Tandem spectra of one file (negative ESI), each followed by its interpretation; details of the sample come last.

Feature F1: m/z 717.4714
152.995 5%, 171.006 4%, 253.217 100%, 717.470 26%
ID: Lipid: PG 16:1_16:1 (C38H71O10P, [M-H]-). RT = 1.1 min Collision energy 35.
Annotated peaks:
  m/z 717.470 C38H70O10P- (precursor)
  m/z 253.217 C16H29O2-
  m/z 171.006 C3H8O6P-
  m/z 152.995 C3H6O5P-

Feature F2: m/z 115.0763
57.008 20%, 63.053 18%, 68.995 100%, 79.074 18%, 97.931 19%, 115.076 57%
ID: No annotation. RT = 1.0 min Collision energy 35.

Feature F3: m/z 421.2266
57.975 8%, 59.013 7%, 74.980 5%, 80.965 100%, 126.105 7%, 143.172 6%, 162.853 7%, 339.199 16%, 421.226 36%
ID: C20H37O7S-; most likely C20H38O7S as [M-H]-. No structure assigned. (p = 0.90). RT = 1.0 min Collision energy 35.
Annotated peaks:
  m/z 421.226 C20H37O7S- (precursor)
  m/z 339.199 C19H31O3S- loss of CH6O4
  m/z 80.965 HO3S-
  m/z 59.013 C2H3O2-
Candidates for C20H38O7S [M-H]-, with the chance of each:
  Docusate, CCCCC(CC)COC(=O)CC(C(=O)OCC(CC)CCCC)S(=O)(=O)O (0.19)
  1,4-dioctoxy-1,4-dioxobutane-2-sulfonic acid, CCCCCCCCOC(=O)CC(C(=O)OCCCCCCCC)S(=O)(=O)O (0.05)
  none of these (0.76)

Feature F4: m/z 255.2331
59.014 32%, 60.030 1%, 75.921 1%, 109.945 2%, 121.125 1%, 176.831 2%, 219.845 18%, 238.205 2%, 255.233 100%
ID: Composition C16H31O2-; not identified further. May be an in-source fragment. (p = 1.00). RT = 1.2 min Collision energy 35.
Annotated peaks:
  m/z 255.233 C16H31O2- (precursor)
  m/z 59.014 C2H3O2- loss of C14H28

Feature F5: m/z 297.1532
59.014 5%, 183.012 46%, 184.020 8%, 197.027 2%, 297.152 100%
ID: Composition C16H25O3S-; not identified further. (p = 1.00). RT = 1.0 min Collision energy 35.
Annotated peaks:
  m/z 297.152 C16H25O3S- (precursor)
  m/z 197.027 C9H9O3S- loss of C7H16
  m/z 184.020 C8H8O3S-•
  m/z 183.012 C8H7O3S- loss of C8H18
  m/z 59.014 C2H3O2-

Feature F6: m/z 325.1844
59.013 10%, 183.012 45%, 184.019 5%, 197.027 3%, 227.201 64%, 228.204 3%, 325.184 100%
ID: Composition C18H29O3S-; not identified further. (p = 1.00). RT = 1.1 min Collision energy 35.
Annotated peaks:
  m/z 325.184 C18H29O3S- (precursor)
  m/z 227.201 C14H27O2- loss of C4H2OS
  m/z 197.027 C9H9O3S- loss of C9H20
  m/z 183.012 C8H7O3S- loss of C10H22
  m/z 59.013 C2H3O2-

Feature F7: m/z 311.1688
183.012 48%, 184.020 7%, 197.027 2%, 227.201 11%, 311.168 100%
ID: Composition C17H27O3S-; not identified further. (p = 1.00). RT = 1.1 min Collision energy 35.
Annotated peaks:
  m/z 311.168 C17H27O3S- (precursor)
  m/z 197.027 C9H9O3S- loss of C8H18
  m/z 184.020 C8H8O3S-•
  m/z 183.012 C8H7O3S- loss of C9H20

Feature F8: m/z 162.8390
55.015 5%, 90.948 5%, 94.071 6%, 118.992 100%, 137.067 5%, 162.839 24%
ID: No annotation. RT = 0.9 min Collision energy 35.

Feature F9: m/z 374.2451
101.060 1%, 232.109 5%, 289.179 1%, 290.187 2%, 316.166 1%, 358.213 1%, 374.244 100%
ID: Composition C21H32N3O3-; not identified further. Likely class: Benzene and substituted derivatives. (p = 0.90). RT = 1.2 min Collision energy 35.
Annotated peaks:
  m/z 374.244 C21H32N3O3- (precursor)
  m/z 358.213 C20H28N3O3- loss of CH4
  m/z 316.166 C17H22N3O3- loss of C4H10
  m/z 290.187 C16H24N3O2- loss of C5H8O
  m/z 289.179 C16H23N3O2-•
  m/z 232.109 C12H14N3O2- loss of C9H18O
  m/z 101.060 C5H9O2-

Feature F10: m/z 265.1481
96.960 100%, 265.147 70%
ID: [M-H]- of C12H26O4S: Dodecyl sulfate, CCCCCCCCCCCCOS(=O)(=O)O, or an isomer much like it. (p = 0.91). RT = 1.0 min Collision energy 35.
Annotated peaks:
  m/z 265.147 C12H25O4S- (precursor)
  m/z 96.960 HO4S- loss of C12H24
Candidates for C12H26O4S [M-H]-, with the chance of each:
  Dodecyl sulfate, CCCCCCCCCCCCOS(=O)(=O)O (0.91)
  none of these (0.09)

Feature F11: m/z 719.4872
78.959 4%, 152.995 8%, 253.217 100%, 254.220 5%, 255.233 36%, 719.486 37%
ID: phosphatidylglycerol (or its isomer BMP); PG 16:0_16:1; C38H73O10P; [M-H]-. RT = 1.1 min Collision energy 35.
Annotated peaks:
  m/z 719.486 C38H72O10P- (precursor)
  m/z 255.233 C16H31O2-
  m/z 253.217 C16H29O2-
  m/z 152.995 C3H6O5P-
  m/z 78.959 O3P-

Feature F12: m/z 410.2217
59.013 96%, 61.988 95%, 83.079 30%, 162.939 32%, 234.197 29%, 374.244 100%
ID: Composition C21H33ClN3O3-; not identified further. (p = 0.92). RT = 1.2 min Collision energy 35.
Annotated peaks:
  m/z 374.244 C21H32N3O3- loss of HCl
  m/z 234.197 C14H24N3- loss of C7H9ClO3
  m/z 59.013 C2H3O2-

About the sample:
Sample origin: Vibrio cholerae
Mass spectrometer: Thermo Fusion Orbitrap
Method: hilic neg
Material: bacterial cells
Strain: N16961 background
Run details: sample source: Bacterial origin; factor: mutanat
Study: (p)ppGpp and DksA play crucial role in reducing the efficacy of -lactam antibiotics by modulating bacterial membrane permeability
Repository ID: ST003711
